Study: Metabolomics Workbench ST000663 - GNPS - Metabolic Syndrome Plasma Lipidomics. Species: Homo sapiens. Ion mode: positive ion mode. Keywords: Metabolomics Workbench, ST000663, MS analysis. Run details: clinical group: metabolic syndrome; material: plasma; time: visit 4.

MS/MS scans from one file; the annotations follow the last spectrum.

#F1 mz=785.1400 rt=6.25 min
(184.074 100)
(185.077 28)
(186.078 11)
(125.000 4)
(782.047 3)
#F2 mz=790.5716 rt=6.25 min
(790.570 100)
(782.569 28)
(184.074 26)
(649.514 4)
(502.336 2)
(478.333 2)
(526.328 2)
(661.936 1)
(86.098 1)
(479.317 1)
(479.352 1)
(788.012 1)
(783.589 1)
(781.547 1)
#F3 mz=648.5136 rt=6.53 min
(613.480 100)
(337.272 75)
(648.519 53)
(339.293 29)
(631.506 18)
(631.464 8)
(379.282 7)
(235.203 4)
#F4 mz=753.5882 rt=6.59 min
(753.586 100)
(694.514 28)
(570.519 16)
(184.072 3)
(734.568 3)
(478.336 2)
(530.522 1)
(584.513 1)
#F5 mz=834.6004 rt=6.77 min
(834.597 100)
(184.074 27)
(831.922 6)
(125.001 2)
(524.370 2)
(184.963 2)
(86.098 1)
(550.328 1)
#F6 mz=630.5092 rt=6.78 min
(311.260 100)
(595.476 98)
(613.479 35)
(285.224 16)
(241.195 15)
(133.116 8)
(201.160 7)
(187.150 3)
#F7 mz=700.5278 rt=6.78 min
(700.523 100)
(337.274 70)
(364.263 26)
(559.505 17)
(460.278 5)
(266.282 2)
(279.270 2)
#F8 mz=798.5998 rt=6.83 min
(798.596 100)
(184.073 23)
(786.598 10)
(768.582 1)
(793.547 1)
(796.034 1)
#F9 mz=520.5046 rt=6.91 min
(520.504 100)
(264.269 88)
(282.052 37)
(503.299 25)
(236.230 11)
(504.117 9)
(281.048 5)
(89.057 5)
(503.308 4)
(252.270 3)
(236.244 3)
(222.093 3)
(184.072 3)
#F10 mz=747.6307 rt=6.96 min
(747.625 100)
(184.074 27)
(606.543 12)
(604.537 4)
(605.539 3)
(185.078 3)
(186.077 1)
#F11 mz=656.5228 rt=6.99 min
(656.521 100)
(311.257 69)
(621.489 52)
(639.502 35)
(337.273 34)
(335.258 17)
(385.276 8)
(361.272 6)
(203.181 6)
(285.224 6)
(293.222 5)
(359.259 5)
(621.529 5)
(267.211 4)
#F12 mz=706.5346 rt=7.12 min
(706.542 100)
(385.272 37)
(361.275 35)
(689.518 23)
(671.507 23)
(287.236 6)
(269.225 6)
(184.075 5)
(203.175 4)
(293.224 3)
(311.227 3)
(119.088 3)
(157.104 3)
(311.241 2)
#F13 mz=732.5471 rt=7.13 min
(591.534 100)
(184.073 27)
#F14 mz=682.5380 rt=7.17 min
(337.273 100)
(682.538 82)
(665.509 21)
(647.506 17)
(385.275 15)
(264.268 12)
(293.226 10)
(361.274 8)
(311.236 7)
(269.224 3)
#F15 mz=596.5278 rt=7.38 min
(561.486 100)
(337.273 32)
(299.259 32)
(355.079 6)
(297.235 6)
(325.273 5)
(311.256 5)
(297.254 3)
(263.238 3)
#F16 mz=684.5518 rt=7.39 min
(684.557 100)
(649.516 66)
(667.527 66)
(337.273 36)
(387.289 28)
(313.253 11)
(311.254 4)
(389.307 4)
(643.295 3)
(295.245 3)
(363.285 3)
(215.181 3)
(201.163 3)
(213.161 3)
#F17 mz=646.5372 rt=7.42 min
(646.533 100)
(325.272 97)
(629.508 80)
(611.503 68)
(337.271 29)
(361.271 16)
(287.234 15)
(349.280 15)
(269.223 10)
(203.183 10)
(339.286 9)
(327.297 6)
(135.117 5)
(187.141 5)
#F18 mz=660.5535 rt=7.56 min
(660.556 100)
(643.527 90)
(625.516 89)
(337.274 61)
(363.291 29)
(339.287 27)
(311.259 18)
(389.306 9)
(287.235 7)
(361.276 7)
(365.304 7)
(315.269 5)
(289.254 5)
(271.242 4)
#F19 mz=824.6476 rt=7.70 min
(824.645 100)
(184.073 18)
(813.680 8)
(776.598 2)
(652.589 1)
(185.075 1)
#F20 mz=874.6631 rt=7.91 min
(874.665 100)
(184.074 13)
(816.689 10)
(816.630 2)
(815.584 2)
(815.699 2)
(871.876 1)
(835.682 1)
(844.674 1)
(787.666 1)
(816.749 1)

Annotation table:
F1 (785.1400): Unknown.
F2 (790.5716): ether phosphatidylcholine; PC O-38:7; C46H80NO7P; [M+H]+. Sum composition; the individual chains are not resolved.
Assigned peaks: 86.098 C5H12N+; 184.074 C5H15NO4P+; 526.328 C28H49NO6P+; 790.570 precursor
F3 (648.5136): The ion is C39H70NO6+. Likely class: Glycerolipids. (p = 0.98).
Assigned peaks: 337.272 C21H37O3+; 339.293 C24H37N+•; 613.480 C39H65O5+; 648.519 precursor
F4 (753.5882): [M+Na]+ of SM 36:1;O2, C41H83N2O6P. (p = 0.94).
Assigned peaks: 694.514 C38H74NNaO6P+; 753.586 precursor
F5 (834.6004): phosphatidylcholine; PC 40:6; C48H84NO8P; [M+H]+. Sum composition; the individual chains are not resolved.
Assigned peaks: 125.001 C2H6O4P+; 184.074 C5H15NO4P+; 524.370 C26H55NO7P+; 834.597 precursor
F6 (630.5092): Ion C39H68NO5+, likely [M+NH4]+ of C39H64O5; structure open. Likely class: Glycerolipids. (p = 0.95).
Assigned peaks: 241.195 C18H25+; 311.260 C19H35O3+; 595.476 C39H63O4+
F7 (700.5278): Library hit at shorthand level: PE O-34:3 | C39H74NO7P | [M+H]+. Only the total of carbons and double bonds is known.
Assigned peaks: 279.270 C19H35O+; 337.274 C21H37O3+; 700.523 precursor
F8 (798.5998): The ion is C45H85NO8P+. Likely class: Glycerophospholipids. (p = 0.97).
Assigned peaks: 184.073 C5H15NO4P+; 798.596 precursor
F9 (520.5046): Cer 18:1;O2/16:0, C34H67NO3, [M+H-H2O]+; ceramide by its class-specific fragments. Double-bond positions are not determined.
Assigned peaks: 264.269 C18H34N+; 520.504 precursor
F10 (747.6307): Level 3: SM 37:0;O2 | C42H87N2O6P | [M+H]+. Only the total of carbons and double bonds is known.
Assigned peaks: 184.074 C5H15NO4P+
F11 (656.5228): diacylglycerol; DG 38:7; C41H66O5; [M+NH4]+. Sum composition; the individual chains are not resolved.
Assigned peaks: 267.211 C20H27+; 285.224 C20H29O+; 311.257 C19H35O3+; 335.258 C21H35O3+; 337.273 C21H37O3+; 359.259 C23H35O3+; 361.272 C23H37O3+; 385.276 C25H37O3+; 621.489 C41H65O4+; 639.502 C41H67O5+; 656.521 precursor
F12 (706.5346): Level 3: DG 20:4_22:6 | C45H68O5 | [M+NH4]+.
Assigned peaks: 287.236 C20H31O+; 361.275 C23H37O3+; 385.272 C25H37O3+; 671.507 C45H67O4+; 689.518 C45H69O5+; 706.542 precursor
F13 (732.5471): The ion is C40H79NO8P+. (p = 0.99).
Assigned peaks: 184.073 C5H15NO4P+; 591.534 C38H71O4+
F14 (682.5380): Level 3: DG 40:8 | C43H68O5 | [M+NH4]+. Only the total of carbons and double bonds is known.
Assigned peaks: 264.268 C18H34N+; 293.226 C22H29+; 311.236 C22H31O+; 337.273 C21H37O3+; 361.274 C23H37O3+; 385.275 C25H37O3+; 647.506 C43H67O4+; 682.538 precursor
F15 (596.5278): Best ion formula, uncertain: C36H70NO5+.
Assigned peaks: 299.259 C18H35O3+; 325.273 C20H37O3+; 337.273 C21H37O3+; 561.486 C36H65O4+
F16 (684.5518): Head-group and chain ions give diacylglycerol: DG 18:2_22:5, C43H70O5, [M+NH4]+.
Assigned peaks: 201.163 C15H21+; 215.181 C16H23+; 313.253 C22H33O+; 337.273 C21H37O3+; 387.289 C25H39O3+; 389.307 C25H41O3+; 649.516 C43H69O4+; 667.527 C43H71O5+; 684.557 precursor
F17 (646.5372): Level 3: DG 17:1_20:4 | C40H68O5 | [M+NH4]+. Chain lengths come from the fragments; sn-positions and double-bond positions are open.
Assigned peaks: 135.117 C10H15+; 325.272 C20H37O3+; 611.503 C40H67O4+
F18 (660.5535): [M+NH4]+ of DG 38:5, C41H70O5 (rule-based lipid annotation). Sum composition; the individual chains are not resolved.
Assigned peaks: 271.242 C20H31+; 289.254 C20H33O+; 311.259 C19H35O3+; 315.269 C22H35O+; 337.274 C21H37O3+; 361.276 C23H37O3+; 363.291 C23H39O3+; 365.304 C23H41O3+; 389.306 C25H41O3+; 643.527 C41H71O5+; 660.556 precursor
F19 (824.6476): ether phosphatidylcholine; PC O-40:4; C48H90NO7P; [M+H]+. Sum composition; the individual chains are not resolved.
Assigned peaks: 184.073 C5H15NO4P+; 776.598 C46H83NO6P+; 824.645 precursor
F20 (874.6631): [M+H]+ of PC O-44:7, C52H92NO7P (rule-based lipid annotation). Only the total of carbons and double bonds is known.
Assigned peaks: 184.074 C5H15NO4P+; 816.630 C49H87NO6P+; 874.665 precursor
